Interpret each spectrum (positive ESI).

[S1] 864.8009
    864.8002:0.74 C54H106NO6+ (precursor)
    862.0668:0.03
    847.7736:0.04 C54H103O6+ (NH3 lost)
    619.5665:0.02
    605.5497:0.34 C39H73O4+
    593.5493:0.05 C38H73O4+
    591.5323:1.00 C38H71O4+
    579.5332:0.12 C37H71O4+
    577.5169:0.83 C37H69O4+
    565.5167:0.83 C36H69O4+
    563.5020:0.44 C36H67O4+
    551.5027:0.08 C35H67O4+
    549.4877:0.05 C35H65O4+
    265.2529:0.03
Best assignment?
Level 3: TG 51:1 | C54H102O6 | [M+NH4]+. Observed at 10.6 min.

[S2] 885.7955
    885.7910:1.00 C57H105O6+ (precursor)
    868.7824:0.06
    867.7811:0.05 C57H103O5+ (H2O lost)
    612.5425:0.04
    605.5510:0.09 C39H73O4+
    603.5334:0.04 C39H71O4+
    601.5190:0.15 C39H69O4+
    591.5343:0.24 C38H71O4+
    579.5316:0.03 C37H71O4+
    577.5196:0.21 C37H69O4+
    565.5186:0.22 C36H69O4+
    563.5024:0.10 C36H67O4+
    538.5262:0.06
    537.5231:0.04 C35H69O3+
Which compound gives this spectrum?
Likely formula C57H104O6 ([M+H]+, ion C57H105O6+). Likely class: Glycerolipids. Observed at 10.6 min.

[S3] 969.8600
    969.8599:1.00 C61H113N2O6+ (precursor)
    966.7957:0.01
    952.8313:0.01
    902.8104:0.01
    885.7953:0.01
    629.5516:0.02 C41H73O4+
    607.5643:0.01
    605.5511:0.22 C39H73O4+
    603.5355:0.29 C39H71O4+
    601.5195:0.24 C39H69O4+
    579.5389:0.01
    575.5029:0.01
    265.2531:0.01
    59.0640:0.06
What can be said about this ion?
Composition C61H113N2O6+; not identified further. This ion alone may not settle the call. Observed at 10.7 min.

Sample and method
Sample origin: Rattus norvegicus
Preparation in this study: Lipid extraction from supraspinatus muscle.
Material: supraspinatus muscle
Setting: left shoulder
Health: rotator cuff tear
Time: 30 days after surgery
Title: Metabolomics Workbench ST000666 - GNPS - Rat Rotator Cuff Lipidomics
